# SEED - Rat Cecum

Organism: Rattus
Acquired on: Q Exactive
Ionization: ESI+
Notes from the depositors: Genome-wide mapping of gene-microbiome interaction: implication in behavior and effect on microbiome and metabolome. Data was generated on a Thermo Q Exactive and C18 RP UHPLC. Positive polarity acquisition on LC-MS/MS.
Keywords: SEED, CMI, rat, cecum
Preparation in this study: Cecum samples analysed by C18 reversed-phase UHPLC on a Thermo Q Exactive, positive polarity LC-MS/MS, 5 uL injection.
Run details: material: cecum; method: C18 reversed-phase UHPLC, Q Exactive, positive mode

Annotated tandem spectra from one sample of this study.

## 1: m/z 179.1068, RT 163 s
56.9653: I = 3,
67.0547: I = 2 = C5H7+,
79.0545: I = 2 = C6H7+,
91.0542: I = 22 = C7H7+ (C4H8O2 lost),
93.0700: I = 2 = C7H9+ (C4H6O2 lost),
97.9914: I = 1,
105.0699: I = 6 = C8H9+ (C3H6O2 lost),
107.0854: I = 1 = C8H11+ (C3H4O2 lost),
116.0018: I = 1,
117.0699: I = 5 = C9H9+ (C2H6O2 lost),
119.0490: I = 1,
119.0855: I = 100 = C9H11+ (C2H4O2 lost),
120.0888: I = 5,
133.1011: I = 32 = C10H13+ (CH2O2 lost),
134.1043: I = 2,
135.0804: I = 3 = C9H11O+ (C2H4O lost),
137.0597: I = 2 = C8H9O2+ (C3H6 lost),
137.0960: I = 13 = C9H13O+ (C2H2O lost),
143.0854: I = 2 = C11H11+ (2 H2O lost),
151.1113: I = 1,
161.0961: I = 14 = C11H13O+ (H2O lost),
162.0993: I = 1,
179.1066: I = 22 = C11H15O2+ (precursor)
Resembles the [M+H-H2O]+ spectrum of 3-hydroxy-4,6-nonadienoic acid (CCC=CC=CC(O)CC(=O)O, m/z 153.0910); the precursor differs by +C2H2. Ion formula C11H15O2+. Suggests C2H2 more (two carbons and a double bond). The scaffold is a hypothesis.

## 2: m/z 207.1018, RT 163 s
55.0548: I = 6 = C4H7+,
67.0545: I = 5 = C5H7+,
79.0544: I = 4 = C6H7+,
84.9598: I = 35,
91.0540: I = 37 = C7H7+,
93.0700: I = 8 = C7H9+,
105.0700: I = 33 = C8H9+,
107.0492: I = 6 = C7H7O+,
108.0444: I = 8,
117.0701: I = 31 = C9H9+ (C3H6O3 lost),
119.0855: I = 100 = C9H11+ (C3H4O3 lost),
125.0596: I = 11 = C7H9O2+ (C5H6O lost),
133.1012: I = 57 = C10H13+ (C2H2O3 lost),
143.0857: I = 8 = C11H11+ (CH2O2 + H2O lost),
143.9971: I = 8,
147.0445: I = 9 = C9H7O2+ (C3H8O lost),
147.0805: I = 28 = C10H11O+ (C2H4O2 lost),
149.0592: I = 6 = C9H9O2+ (C3H6O lost),
161.0962: I = 94 = C11H13O+ (CH2O2 lost),
163.1122: I = 21 = C11H15O+ (CO2 lost),
179.1065: I = 22 = C11H15O2+ (CO lost),
189.0912: I = 25 = C12H13O2+ (H2O lost),
207.1012: I = 60 = C12H15O3+ (precursor)
The ion is C12H15O3+. Estimated probability 1.00.
Candidates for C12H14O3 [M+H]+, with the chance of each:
0.08 4-methyl-2-oxatricyclo[6.3.1.04,12]dodec-7-ene-3,9-dione, CC12CCC=C3C(=O)CCC(OC1=O)C32
0.08 3a,4,5,6,9,10-hexahydro-1H-benzo[d][1]benzofuran-2,8-dione, O=C1C=C2CCCC3OC(=O)CC23CC1
0.06 CC12CCC(=O)C1C1(C=CC(=O)O1)CC2
0.78 not listed

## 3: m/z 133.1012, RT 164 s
55.0547: I = 3,
67.0546: I = 7 = C5H7+ (C5H6 lost),
72.9373: I = 1,
74.0239: I = 5,
79.0544: I = 8 = C6H7+ (C4H6 lost),
86.0965: I = 14,
87.0553: I = 1,
88.0393: I = 1,
91.0542: I = 93 = C7H7+ (C3H6 lost),
92.0575: I = 5,
93.0704: I = 1,
105.0699: I = 87 = C8H9+ (C2H4 lost),
106.0733: I = 4,
131.0860: I = 5,
133.1011: I = 100 = C10H13+ (precursor)
Precursor ion composition C10H13+; no structure assigned. Possibly an in-source product of 1.

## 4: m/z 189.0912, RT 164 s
67.0545: I = 2,
79.0546: I = 2,
86.0601: I = 2,
86.0965: I = 4,
91.0541: I = 17 = C7H7+ (C5H6O2 lost),
105.0699: I = 8 = C8H9+ (C4H4O2 lost),
117.0701: I = 10 = C9H9+ (C3H4O2 lost),
119.0854: I = 10 = C9H11+ (C3H2O2 lost),
128.0617: I = 2,
129.0701: I = 2,
131.0859: I = 2,
133.0647: I = 8 = C9H9O+ (C3H4O lost),
133.1011: I = 17 = C10H13+ (C2O2 lost),
143.0854: I = 40 = C11H11+ (CH2O2 lost),
144.0896: I = 3,
145.1012: I = 4,
147.0804: I = 8 = C10H11O+ (C2H2O lost),
161.0961: I = 100 = C11H13O+ (CO lost),
162.0553: I = 16,
162.0996: I = 4,
171.0806: I = 8 = C12H11O+ (H2O lost),
189.0909: I = 70 = C12H13O2+ (precursor)
The ion is C12H13O2+. Estimated probability 1.00.

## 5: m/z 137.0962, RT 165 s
55.0183: I = 1 = C3H3O+ (C6H10 lost),
67.0547: I = 6 = C5H7+ (C4H6O lost),
69.0340: I = 1,
79.0545: I = 1 = C6H7+ (C3H6O lost),
81.0700: I = 4 = C6H9+ (C3H4O lost),
91.0542: I = 19 = C7H7+ (C2H6O lost),
92.0579: I = 1,
93.0699: I = 8 = C7H9+ (C2H4O lost),
94.0290: I = 2,
94.0734: I = 1,
95.0491: I = 4 = C6H7O+ (C3H6 lost),
95.0858: I = 6 = C7H11+ (C2H2O lost),
96.0443: I = 4,
97.0980: I = 1,
105.9863: I = 1,
109.0649: I = 3 = C7H9O+ (C2H4 lost),
109.1011: I = 5 = C8H13+ (CO lost),
114.9709: I = 3,
119.0482: I = 1,
119.0855: I = 18 = C9H11+ (H2O lost),
121.0886: I = 3,
122.0359: I = 1,
126.9924: I = 1,
137.0961: I = 100 = C9H13O+ (precursor)
The ion is C9H13O+. Estimated probability 1.00.

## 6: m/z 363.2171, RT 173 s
55.0547: I = 7 = C4H7+,
60.9112: I = 6,
83.0495: I = 11 = C5H7O+,
85.0649: I = 94 = C5H9O+,
99.0442: I = 11 = C5H7O2+,
100.8633: I = 7,
105.0702: I = 8 = C8H9+,
131.0855: I = 10 = C10H11+,
143.0861: I = 11 = C11H11+,
145.1015: I = 51 = C11H13+,
152.0713: I = 12,
159.1174: I = 9 = C12H15+,
163.1113: I = 14 = C11H15O+,
183.1171: I = 13 = C14H15+,
193.8465: I = 7,
194.0813: I = 33,
197.1323: I = 9 = C15H17+,
199.1476: I = 56 = C15H19+,
201.1634: I = 46 = C15H21+,
204.0318: I = 11,
237.1631: I = 26 = C18H21+,
239.1400: I = 8,
239.1797: I = 48 = C18H23+,
263.1793: I = 17 = C20H23+,
267.1744: I = 36 = C19H23O+ (C2H8O4 lost),
281.1903: I = 54 = C20H25O+ (CH6O4 lost),
283.9090: I = 9,
291.1763: I = 9,
299.2003: I = 51 = C20H27O2+ (CH2O2 + H2O lost),
301.1171: I = 9,
309.1860: I = 13 = C21H25O2+ (3 H2O lost),
317.2108: I = 100 = C20H29O3+ (CH2O2 lost),
327.1949: I = 48 = C21H27O3+ (2 H2O lost),
345.2072: I = 95 = C21H29O4+ (H2O lost),
363.2177: I = 70 = C21H31O5+ (precursor)
Likely formula C21H30O5 ([M+H]+, ion C21H31O5+). Likely class: Steroids and steroid derivatives. Estimated probability 0.89.
Candidates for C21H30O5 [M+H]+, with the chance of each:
0.10 5beta-Dihydroaldosterone, CC12CCC(=O)CC1CCC1C2C(O)CC2(C=O)C(C(=O)CO)CCC12
0.05 CC(=O)C1CCC2C3CCC4CC(=O)CCC4(C)C3C(O)CC12C(=O)O
0.85 not listed

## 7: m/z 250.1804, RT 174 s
55.0548: I = 11 = C4H7+,
85.9039: I = 5,
101.0598: I = 22 = C5H9O2+,
108.0958: I = 5,
150.1278: I = 62 = C10H16N+,
240.2750: I = 6,
250.1796: I = 100 = C15H24NO2+ (precursor)
The ion is C15H24NO2+. Estimated probability 1.00.

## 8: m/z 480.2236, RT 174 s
86.0965: I = 8,
93.0337: I = 19 = C6H5O+,
121.0662: I = 6,
125.0603: I = 7 = C7H9O2+,
149.0605: I = 32 = C9H9O2+,
153.0916: I = 11 = C9H13O2+,
177.0549: I = 35 = C10H9O3+,
181.0865: I = 32 = C10H13O3+,
209.0808: I = 100 = C11H13O4+,
210.0852: I = 8,
462.9038: I = 6
Likely formula C24H30O9 ([M+NH4]+, ion C24H34NO9+). Estimated probability 0.96.

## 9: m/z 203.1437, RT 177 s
69.0701: I = 1,
105.0699: I = 3,
119.0855: I = 51 = C9H11+ (C5H8O lost),
120.0886: I = 2,
126.0548: I = 1,
133.0649: I = 4,
133.1013: I = 4 = C10H13+ (C4H6O lost),
138.0548: I = 1,
143.0853: I = 1,
144.0931: I = 3,
145.1010: I = 1,
157.1012: I = 4,
159.1168: I = 100 = C12H15+ (C2H4O lost),
160.1205: I = 6,
170.1089: I = 1,
175.1116: I = 1,
175.1484: I = 1,
185.1327: I = 6 = C14H17+ (H2O lost),
203.1429: I = 36 = C14H19O+ (precursor)
The ion is C14H19O+. Estimated probability 0.99.

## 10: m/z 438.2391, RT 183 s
72.0810: I = 27 = C4H10N+,
76.0774: I = 2,
85.8685: I = 2,
100.9122: I = 2,
119.0492: I = 3 = C8H7O+,
129.1392: I = 2 = C7H17N2+,
147.0439: I = 100 = C9H7O2+,
203.1188: I = 8,
204.1019: I = 97 = C12H14NO2+,
205.1074: I = 5,
207.8120: I = 2,
218.1183: I = 5,
221.1292: I = 13 = C12H17N2O2+,
254.9078: I = 3,
274.1911: I = 5 = C16H24N3O+,
275.1747: I = 21 = C16H23N2O2+,
292.2013: I = 54 = C16H26N3O2+,
293.2075: I = 3,
297.2075: I = 2,
421.2151: I = 3,
438.2393: I = 31 = C25H32N3O4+ (precursor)
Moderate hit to Dicoumaroyl Spermidine, O=C(C=Cc1ccc(O)cc1)NCCCCNCCCNC(=O)C=Cc1ccc(O)cc1; C25H31N3O4 as [M+H]+. The formula is firmer than the structure. Class: Benzene and substituted derivatives.

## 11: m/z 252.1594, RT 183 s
52.0457: I = 2,
55.9201: I = 2,
70.9297: I = 3,
183.0495: I = 3,
206.1540: I = 63 = C13H20NO+ (CH2O2 lost),
207.1579: I = 3,
234.1487: I = 54 = C14H20NO2+ (H2O lost),
252.1590: I = 100 = C14H22NO3+ (precursor)
Likely formula C14H21NO3 ([M+H]+, ion C14H22NO3+). Estimated probability 0.93.
Candidates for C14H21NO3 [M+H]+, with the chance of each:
0.10 CC(C)CC(NCCc1ccc(O)cc1)C(=O)O
0.06 8-(5-hydroxy-6-methyl-2-pyridinyl)octanoic acid, Cc1nc(CCCCCCCC(=O)O)ccc1O
0.05 2-[(2-hydroxy-2-phenylethyl)amino]-4-methylpentanoic acid, CC(C)CC(NCC(O)c1ccccc1)C(=O)O
0.79 not listed

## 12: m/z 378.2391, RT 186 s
72.0810: I = 31 = C4H10N+,
86.0965: I = 100 = C5H12N+,
112.9887: I = 5,
120.0807: I = 8 = C8H10N+,
129.8577: I = 5,
176.8961: I = 4,
178.1074: I = 5 = C7H16NO4+,
185.1650: I = 69 = C10H21N2O+,
213.1585: I = 18,
215.7888: I = 5
Likely formula C20H31N3O4 ([M+H]+, ion C20H32N3O4+). Likely class: Polypeptides. Estimated probability 0.98.
Candidates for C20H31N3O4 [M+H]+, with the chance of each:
0.44 Ile-Val-Phe, CCC(C)C(N)C(=O)NC(C(=O)NC(Cc1ccccc1)C(=O)O)C(C)C
0.04 Leu-Val-Phe, CC(C)CC(N)C(=O)NC(C(=O)NC(Cc1ccccc1)C(=O)O)C(C)C
0.03 Val-Ile-Phe, CCC(C)C(NC(=O)C(N)C(C)C)C(=O)NC(Cc1ccccc1)C(=O)O
0.49 not listed

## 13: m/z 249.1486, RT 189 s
50.0358: I = 5,
67.0543: I = 6 = C5H7+,
142.9555: I = 7,
177.0910: I = 49 = C11H13O2+ (C4H8O lost),
249.1480: I = 100 = C15H21O3+ (precursor)
The ion is C15H21O3+. Estimated probability 0.98.
Candidates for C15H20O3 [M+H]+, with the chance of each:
0.13 CC(=O)c1cc(C(C)(C)C2CCC2O)ccc1O
0.87 not listed

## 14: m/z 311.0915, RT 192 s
61.0072: I = 2,
86.0963: I = 3,
98.0489: I = 2,
107.0490: I = 5 = C7H7O+,
116.9965: I = 2,
124.8574: I = 2,
152.0343: I = 5,
162.0688: I = 2,
180.0292: I = 5,
187.9581: I = 2,
193.1333: I = 3,
209.9136: I = 2,
211.0751: I = 13 = C14H11O2+,
219.0798: I = 4,
231.0795: I = 3,
237.0911: I = 4,
247.0754: I = 100 = C17H11O2+ (CH2O2 + H2O lost),
248.0792: I = 5,
249.0896: I = 3,
265.0858: I = 18 = C17H13O3+ (CH2O2 lost),
311.0910: I = 99 = C18H15O5+ (precursor)
Likely formula C18H14O5 ([M+H]+, ion C18H15O5+). Estimated probability 0.95.

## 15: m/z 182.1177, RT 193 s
55.0547: I = 2,
58.9609: I = 1,
59.0316: I = 1,
69.0701: I = 7 = C5H9+,
72.0446: I = 2,
81.0701: I = 2,
84.0445: I = 17 = C4H6NO+ (C6H10O lost),
86.0605: I = 1,
95.0854: I = 1,
96.0811: I = 2,
98.0600: I = 19 = C5H8NO+ (C5H8O lost),
108.0442: I = 11 = C6H6NO+ (C4H10O lost),
113.9636: I = 1,
114.0549: I = 22 = C5H8NO2+ (C5H8 lost),
118.9670: I = 4,
122.0599: I = 7 = C7H8NO+ (C3H8O lost),
122.0963: I = 5 = C8H12N+ (C2H4O2 lost),
126.0549: I = 100 = C6H8NO2+ (C4H8 lost),
127.0587: I = 2,
136.0753: I = 6 = C8H10NO+ (C2H6O lost),
138.0545: I = 2,
138.0909: I = 1,
139.0625: I = 2,
140.0705: I = 34 = C7H10NO2+ (C3H6 lost),
140.1069: I = 9 = C8H14NO+ (C2H2O lost),
140.9514: I = 3,
141.9843: I = 1,
157.0448: I = 1,
164.1069: I = 5 = C10H14NO+ (H2O lost),
182.1175: I = 68 = C10H16NO2+ (precursor)
The ion is C10H16NO2+. Estimated probability 1.00.

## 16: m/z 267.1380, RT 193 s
57.8984: I = 5,
78.9813: I = 7,
107.0493: I = 45 = C7H7O+,
107.9288: I = 5,
113.0195: I = 5,
121.0647: I = 50 = C8H9O+,
133.0647: I = 29 = C9H9O+,
135.0806: I = 8 = C9H11O+,
145.0649: I = 27 = C10H9O+,
147.0805: I = 73 = C10H11O+,
147.1511: I = 6,
173.0958: I = 100 = C12H13O+ (C6H6O lost),
221.0966: I = 7 = C16H13O+ (C2H6O lost),
239.1078: I = 8,
267.1407: I = 16 = C18H19O2+ (precursor)
The ion is C18H19O2+. Estimated probability 1.00.

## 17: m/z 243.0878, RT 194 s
63.0142: I = 1,
86.0962: I = 1,
172.0867: I = 21 = C10H10N3+ (C2HNO2 lost),
198.0657: I = 2 = C11H8N3O+ (CH3NO lost),
200.0818: I = 4 = C11H10N3O+ (HNCO lost),
216.0768: I = 19 = C11H10N3O2+ (HCN lost),
243.0874: I = 100 = C12H11N4O2+ (precursor)
Best structure, with high confidence: lumichrome, Cc1cc2nc3[nH]c(=O)[nH]c(=O)c3nc2cc1C (C12H10N4O2, [M+H]+). Likely class: Pteridines and derivatives. Estimated probability 0.95.
Candidates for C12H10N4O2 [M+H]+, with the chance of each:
0.95 lumichrome, Cc1cc2nc3[nH]c(=O)[nH]c(=O)c3nc2cc1C
0.05 not listed

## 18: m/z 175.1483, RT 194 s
69.0701: I = 7 = C5H9+,
81.0700: I = 12 = C6H9+ (C7H10 lost),
95.0850: I = 6 = C7H11+ (C6H8 lost),
105.0701: I = 17 = C8H9+ (C5H10 lost),
119.0856: I = 45 = C9H11+ (C4H8 lost),
130.0652: I = 40,
133.1011: I = 56 = C10H13+ (C3H6 lost),
147.1169: I = 14 = C11H15+ (C2H4 lost),
175.1480: I = 100 = C13H19+ (precursor)
The ion is C13H19+. Estimated probability 0.98.
